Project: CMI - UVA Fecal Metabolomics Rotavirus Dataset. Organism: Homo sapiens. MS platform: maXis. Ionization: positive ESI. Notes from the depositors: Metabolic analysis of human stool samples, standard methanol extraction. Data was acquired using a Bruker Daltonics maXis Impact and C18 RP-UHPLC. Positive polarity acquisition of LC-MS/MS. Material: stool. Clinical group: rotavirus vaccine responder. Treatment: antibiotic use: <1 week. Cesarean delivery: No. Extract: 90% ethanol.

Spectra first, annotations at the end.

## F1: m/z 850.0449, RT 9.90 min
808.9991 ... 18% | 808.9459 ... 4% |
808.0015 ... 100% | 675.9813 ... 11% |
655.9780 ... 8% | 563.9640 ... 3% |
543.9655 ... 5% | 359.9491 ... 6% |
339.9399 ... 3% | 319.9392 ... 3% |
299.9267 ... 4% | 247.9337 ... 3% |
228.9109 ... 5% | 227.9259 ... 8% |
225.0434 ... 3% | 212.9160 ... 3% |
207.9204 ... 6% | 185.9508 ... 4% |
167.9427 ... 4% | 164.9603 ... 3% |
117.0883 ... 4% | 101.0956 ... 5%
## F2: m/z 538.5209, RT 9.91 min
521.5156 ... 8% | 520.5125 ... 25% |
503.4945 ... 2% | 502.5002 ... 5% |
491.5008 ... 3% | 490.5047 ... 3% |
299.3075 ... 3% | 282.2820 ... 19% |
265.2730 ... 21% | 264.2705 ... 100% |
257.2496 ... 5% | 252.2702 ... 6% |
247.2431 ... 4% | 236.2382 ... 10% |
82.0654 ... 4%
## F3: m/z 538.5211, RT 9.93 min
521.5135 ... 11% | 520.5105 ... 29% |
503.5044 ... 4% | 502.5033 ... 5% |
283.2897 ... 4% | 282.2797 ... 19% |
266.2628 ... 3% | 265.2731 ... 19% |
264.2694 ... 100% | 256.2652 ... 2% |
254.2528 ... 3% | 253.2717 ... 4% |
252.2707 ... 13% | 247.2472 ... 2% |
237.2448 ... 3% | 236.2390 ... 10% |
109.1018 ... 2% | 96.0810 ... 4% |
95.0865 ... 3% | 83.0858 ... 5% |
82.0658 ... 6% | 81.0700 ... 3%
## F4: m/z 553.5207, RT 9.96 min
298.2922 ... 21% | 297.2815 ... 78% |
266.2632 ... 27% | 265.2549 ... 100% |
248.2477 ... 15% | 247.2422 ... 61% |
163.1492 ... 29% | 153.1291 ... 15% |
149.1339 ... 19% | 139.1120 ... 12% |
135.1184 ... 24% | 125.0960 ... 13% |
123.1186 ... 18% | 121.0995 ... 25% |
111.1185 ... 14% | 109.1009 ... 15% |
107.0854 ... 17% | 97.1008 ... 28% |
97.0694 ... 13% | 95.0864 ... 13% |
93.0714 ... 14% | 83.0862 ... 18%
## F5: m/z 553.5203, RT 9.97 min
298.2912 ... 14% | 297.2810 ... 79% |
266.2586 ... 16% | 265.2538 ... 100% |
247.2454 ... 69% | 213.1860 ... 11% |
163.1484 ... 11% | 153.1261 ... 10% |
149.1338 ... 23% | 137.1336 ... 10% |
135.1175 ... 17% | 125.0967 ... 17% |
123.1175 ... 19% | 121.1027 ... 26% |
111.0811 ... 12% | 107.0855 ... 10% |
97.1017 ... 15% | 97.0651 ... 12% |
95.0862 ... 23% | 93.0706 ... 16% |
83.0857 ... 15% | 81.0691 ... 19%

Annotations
F1 (850.0449): No annotation.
F2 (538.5209): Cer 18:1;O2/16:0, C34H67NO3, [M+H]+; ceramide by its class-specific fragments.
Fragment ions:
82.0654 C5H8N+
236.2382 C16H30N+
247.2431 C18H31+
252.2702 C17H34N+
257.2496 C16H33O2+
264.2705 C18H34N+
282.2820 C18H36NO+
502.5002 C34H64NO+
520.5125 C34H66NO2+
F3 (538.5211): ceramide; Cer 18:1;O2/16:0; C34H67NO3; [M+H]+. Double-bond positions are not determined.
Fragment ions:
82.0658 C5H8N+
83.0858 C6H11+
236.2390 C16H30N+
252.2707 C17H34N+
264.2694 C18H34N+
282.2797 C18H36NO+
502.5033 C34H64NO+
520.5105 C34H66NO2+
F4 (553.5207): Composition C35H69O4+; not identified further. Class: Fatty Acyls.
Fragment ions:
83.0862 C6H11+
93.0714 C7H9+
95.0864 C7H11+
97.1008 C7H13+
107.0854 C8H11+
109.1009 C8H13+
111.1185 C8H15+
123.1186 C9H15+
125.0960 C8H13O+
135.1184 C10H15+
139.1120 C9H15O+
149.1339 C11H17+
153.1291 C10H17O+
163.1492 C12H19+
247.2422 C18H31+
265.2549 C18H33O+
297.2815 C19H37O2+
F5 (553.5203): Composition C35H69O4+; not identified further. Class: Fatty Acyls.
Fragment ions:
81.0691 C6H9+
83.0857 C6H11+
93.0706 C7H9+
95.0862 C7H11+
97.0651 C6H9O+
97.1017 C7H13+
107.0855 C8H11+
111.0811 C7H11O+
121.1027 C9H13+
123.1175 C9H15+
125.0967 C8H13O+
135.1175 C10H15+
137.1336 C10H17+
149.1338 C11H17+
163.1484 C12H19+
213.1860 C13H25O2+
265.2538 C18H33O+
297.2810 C19H37O2+
